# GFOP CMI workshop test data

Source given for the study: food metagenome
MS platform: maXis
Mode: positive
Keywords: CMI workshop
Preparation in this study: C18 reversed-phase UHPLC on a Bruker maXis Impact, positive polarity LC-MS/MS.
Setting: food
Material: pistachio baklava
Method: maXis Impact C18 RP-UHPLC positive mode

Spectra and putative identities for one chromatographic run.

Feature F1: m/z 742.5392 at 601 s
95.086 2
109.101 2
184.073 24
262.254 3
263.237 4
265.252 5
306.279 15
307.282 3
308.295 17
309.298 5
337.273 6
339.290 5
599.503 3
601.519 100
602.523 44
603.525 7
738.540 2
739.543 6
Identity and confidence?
Composition C41H77NO8P+; not identified further. Class: Glycerophospholipids. Estimated probability 0.99.

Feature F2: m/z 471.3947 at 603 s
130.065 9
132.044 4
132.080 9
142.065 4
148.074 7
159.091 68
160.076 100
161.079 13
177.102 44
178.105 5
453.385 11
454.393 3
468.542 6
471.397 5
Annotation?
C30H50N2O2, [M+H]+: N-arachinoyl-5-hydroxytryptamide or an isomer (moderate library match). CCCCCCCCCCCCCCCCCCCC(=O)NCCc1c[nH]c2ccc(O)cc12 Branching and double-bond position are not determined by this spectrum.

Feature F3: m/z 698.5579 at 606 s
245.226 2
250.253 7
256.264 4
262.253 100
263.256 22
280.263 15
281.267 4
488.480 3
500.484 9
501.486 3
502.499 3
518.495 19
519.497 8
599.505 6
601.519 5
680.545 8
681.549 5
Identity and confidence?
Likely formula C40H75NO8 ([M+H]+, ion C40H76NO8+). Class: Sphingolipids. Estimated probability 0.99.

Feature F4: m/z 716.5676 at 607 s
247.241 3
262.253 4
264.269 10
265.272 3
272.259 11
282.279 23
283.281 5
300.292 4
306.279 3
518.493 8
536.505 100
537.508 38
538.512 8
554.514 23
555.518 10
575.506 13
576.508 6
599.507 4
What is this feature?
Likely formula C40H77NO9 ([M+H]+, ion C40H78NO9+). Class: Sphingolipids. Estimated probability 0.98.

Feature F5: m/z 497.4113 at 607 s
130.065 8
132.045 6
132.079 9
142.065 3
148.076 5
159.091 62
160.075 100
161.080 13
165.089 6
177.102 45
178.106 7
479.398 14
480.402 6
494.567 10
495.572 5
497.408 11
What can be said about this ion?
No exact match. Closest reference: FA 24:1 amide of serotonin ([M+H]+ 525.4415), shifted by -28.0313 (-C2H4). 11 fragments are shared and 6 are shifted. Formula C32H52N2O2, [M+H]+. Most simply C2H4 fewer (chain two carbons shorter), position undetermined.

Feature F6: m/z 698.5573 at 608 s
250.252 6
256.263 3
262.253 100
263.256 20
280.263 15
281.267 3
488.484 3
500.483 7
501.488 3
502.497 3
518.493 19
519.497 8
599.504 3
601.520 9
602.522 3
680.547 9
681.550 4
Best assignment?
Likely formula C40H75NO8 ([M+H]+, ion C40H76NO8+). Class: Sphingolipids. Estimated probability 0.99.

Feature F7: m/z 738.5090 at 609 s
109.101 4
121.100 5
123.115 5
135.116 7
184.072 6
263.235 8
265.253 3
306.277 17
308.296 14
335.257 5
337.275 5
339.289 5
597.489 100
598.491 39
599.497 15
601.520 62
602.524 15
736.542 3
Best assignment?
Composition C41H73NO8P+; not identified further. Class: Glycerophospholipids. Estimated probability 0.99.

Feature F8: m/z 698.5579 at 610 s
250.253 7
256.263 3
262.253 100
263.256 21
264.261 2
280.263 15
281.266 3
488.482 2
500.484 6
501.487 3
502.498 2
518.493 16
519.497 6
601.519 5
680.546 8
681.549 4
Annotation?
Likely formula C40H75NO8 ([M+H]+, ion C40H76NO8+). Class: Sphingolipids. Estimated probability 0.99.

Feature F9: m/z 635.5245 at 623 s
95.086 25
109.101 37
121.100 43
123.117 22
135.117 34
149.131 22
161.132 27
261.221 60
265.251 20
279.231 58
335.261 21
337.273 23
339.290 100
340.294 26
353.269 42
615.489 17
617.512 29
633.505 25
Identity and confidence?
Composition C39H71O6+; not identified further. Class: Glycerolipids. Estimated probability 1.00.

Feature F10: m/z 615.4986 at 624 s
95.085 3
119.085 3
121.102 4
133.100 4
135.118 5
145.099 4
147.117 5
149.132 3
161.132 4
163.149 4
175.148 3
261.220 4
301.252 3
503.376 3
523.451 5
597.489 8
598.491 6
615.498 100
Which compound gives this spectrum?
Likely formula C39H66O5 ([M+H]+, ion C39H67O5+). Class: Glycerolipids. Estimated probability 0.93.

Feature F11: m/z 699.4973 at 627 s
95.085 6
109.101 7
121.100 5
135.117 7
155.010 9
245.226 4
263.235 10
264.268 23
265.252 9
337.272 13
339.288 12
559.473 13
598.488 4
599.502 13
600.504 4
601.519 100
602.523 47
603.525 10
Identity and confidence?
Lipid PA 36:3 (C39H71O8P, [M+H]+); chains and positions are not fixed. Estimated probability 0.95.

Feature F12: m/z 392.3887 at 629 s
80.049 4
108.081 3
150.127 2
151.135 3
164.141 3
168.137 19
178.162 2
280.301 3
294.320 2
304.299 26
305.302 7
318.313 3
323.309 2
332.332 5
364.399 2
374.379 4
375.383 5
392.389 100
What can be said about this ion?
Likely formula C26H49NO ([M+H]+, ion C26H50NO+). Estimated probability 0.91.

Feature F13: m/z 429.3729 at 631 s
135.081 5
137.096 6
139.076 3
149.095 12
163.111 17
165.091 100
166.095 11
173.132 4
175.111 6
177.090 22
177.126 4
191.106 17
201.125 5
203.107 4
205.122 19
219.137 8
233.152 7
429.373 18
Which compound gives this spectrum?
Composition C29H49O2+; not identified further. Class: Prenol lipids. Estimated probability 0.98.

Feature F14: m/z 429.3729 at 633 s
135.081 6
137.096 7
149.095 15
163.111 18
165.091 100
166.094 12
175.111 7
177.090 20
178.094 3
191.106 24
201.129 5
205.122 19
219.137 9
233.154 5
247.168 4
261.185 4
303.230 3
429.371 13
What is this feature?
Composition C29H49O2+; not identified further. Class: Prenol lipids. Estimated probability 0.98.
Structure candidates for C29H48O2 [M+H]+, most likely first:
  Cc1c(C)c2c(c(C)c1O)CCC(C)(C=CCC(C)CCCC(C)CCCC(C)C)O2: 0.26
  other: 0.74

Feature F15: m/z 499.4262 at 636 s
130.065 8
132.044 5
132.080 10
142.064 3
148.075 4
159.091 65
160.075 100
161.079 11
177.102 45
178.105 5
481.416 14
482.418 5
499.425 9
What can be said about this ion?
Putatively N-behenoyl-5-hydroxytryptamide (C32H54N2O2, [M+H]+): CCCCCCCCCCCCCCCCCCCCCC(=O)NCCc1c[nH]c2ccc(O)cc12 Chain, branch and double-bond positions are not determined. (Indoles and derivatives)

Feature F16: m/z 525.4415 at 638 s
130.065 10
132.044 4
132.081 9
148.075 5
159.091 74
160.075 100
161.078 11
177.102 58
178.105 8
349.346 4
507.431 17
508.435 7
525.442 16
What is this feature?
Lipid FA 24:1 amide of serotonin (C34H56N2O2, [M+H]+), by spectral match. Compound class: N-acyl amide.

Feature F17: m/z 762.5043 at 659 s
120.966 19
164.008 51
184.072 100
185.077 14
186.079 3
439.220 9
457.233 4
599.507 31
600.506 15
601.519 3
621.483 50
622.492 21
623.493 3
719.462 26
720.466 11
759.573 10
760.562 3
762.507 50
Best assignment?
Composition C41H74NNaO8P+; not identified further. Class: Glycerophospholipids. Estimated probability 0.95.

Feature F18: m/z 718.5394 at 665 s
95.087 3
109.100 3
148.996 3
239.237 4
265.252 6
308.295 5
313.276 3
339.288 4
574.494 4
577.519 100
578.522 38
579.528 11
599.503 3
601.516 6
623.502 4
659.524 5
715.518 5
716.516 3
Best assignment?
[M+H]+ of PE 34:1, C39H76NO8P (rule-based lipid annotation).

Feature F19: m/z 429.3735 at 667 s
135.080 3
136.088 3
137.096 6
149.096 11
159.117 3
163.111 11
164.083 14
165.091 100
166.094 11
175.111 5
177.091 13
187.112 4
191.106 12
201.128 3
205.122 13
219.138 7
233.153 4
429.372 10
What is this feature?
Composition C29H49O2+; not identified further. Class: Prenol lipids. Estimated probability 0.96.

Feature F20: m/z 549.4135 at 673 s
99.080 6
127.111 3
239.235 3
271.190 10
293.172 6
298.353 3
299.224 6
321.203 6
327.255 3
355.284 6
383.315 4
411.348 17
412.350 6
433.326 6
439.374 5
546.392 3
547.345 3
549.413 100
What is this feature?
Tentative composition C31H58NaO6+.

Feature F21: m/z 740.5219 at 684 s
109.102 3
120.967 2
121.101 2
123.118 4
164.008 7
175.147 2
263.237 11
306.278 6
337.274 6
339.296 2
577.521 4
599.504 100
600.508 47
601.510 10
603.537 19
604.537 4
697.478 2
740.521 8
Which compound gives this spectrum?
phosphatidylethanolamine; PE 36:4; C41H74NO8P; [M+H]+.

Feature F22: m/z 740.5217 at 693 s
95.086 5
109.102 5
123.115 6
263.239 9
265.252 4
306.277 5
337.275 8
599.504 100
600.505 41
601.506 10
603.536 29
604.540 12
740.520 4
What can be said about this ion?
Level 3: PE 36:4 | C41H74NO8P | [M+H]+.

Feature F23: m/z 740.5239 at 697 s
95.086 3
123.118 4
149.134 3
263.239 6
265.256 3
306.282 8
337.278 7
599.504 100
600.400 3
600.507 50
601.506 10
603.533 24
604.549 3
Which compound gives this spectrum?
Fragments are those of a phosphatidylethanolamine. Mass fits PE 36:4, C41H74NO8P, as [M+H]+.

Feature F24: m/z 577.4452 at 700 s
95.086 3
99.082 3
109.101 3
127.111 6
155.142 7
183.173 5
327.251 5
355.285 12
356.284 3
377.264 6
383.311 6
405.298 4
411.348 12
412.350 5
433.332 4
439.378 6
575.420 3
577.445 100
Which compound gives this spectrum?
Likely formula C33H62O6 ([M+Na]+, ion C33H62NaO6+). Class: Glycerolipids. Estimated probability 0.98.

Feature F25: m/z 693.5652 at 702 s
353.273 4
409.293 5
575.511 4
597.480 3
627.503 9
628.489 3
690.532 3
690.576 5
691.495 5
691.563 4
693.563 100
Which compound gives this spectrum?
Not annotated.

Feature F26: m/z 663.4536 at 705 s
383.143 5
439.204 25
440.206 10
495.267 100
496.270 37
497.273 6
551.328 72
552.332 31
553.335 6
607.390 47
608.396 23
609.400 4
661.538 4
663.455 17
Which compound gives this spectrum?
Level 2: Tris(2,4-di-tert-butylphenyl)phosphate | C42H63O4P | [M+H]+ | CC(C)(C)c1ccc(OP(=O)(Oc2ccc(C(C)(C)C)cc2C(C)(C)C)Oc2ccc(C(C)(C)C)cc2C(C)(C)C)c(C(C)(C)C)c1. Compound class: Organic acids and derivatives / Organic phosphoric acids and derivatives.

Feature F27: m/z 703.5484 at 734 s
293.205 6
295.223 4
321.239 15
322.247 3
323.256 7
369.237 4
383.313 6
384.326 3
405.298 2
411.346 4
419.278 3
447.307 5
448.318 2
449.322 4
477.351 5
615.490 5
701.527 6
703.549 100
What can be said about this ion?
Unknown.

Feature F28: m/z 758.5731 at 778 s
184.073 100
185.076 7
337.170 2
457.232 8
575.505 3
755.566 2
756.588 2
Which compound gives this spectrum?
Lipid: PC 34:2 (C42H80NO8P, [M+H]+).

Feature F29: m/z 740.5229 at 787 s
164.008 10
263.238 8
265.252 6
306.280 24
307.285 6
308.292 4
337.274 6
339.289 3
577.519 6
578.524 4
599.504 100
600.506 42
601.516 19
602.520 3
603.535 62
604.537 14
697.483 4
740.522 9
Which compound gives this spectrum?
PE 36:4, C41H74NO8P, [M+H]+; phosphatidylethanolamine by its class-specific fragments.

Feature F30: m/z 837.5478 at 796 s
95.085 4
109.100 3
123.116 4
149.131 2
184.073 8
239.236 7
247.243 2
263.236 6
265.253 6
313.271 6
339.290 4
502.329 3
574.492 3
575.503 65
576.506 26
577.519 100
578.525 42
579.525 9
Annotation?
Likely formula C43H81O13P ([M+H]+, ion C43H82O13P+). Class: Glycerophospholipids. Estimated probability 0.96.
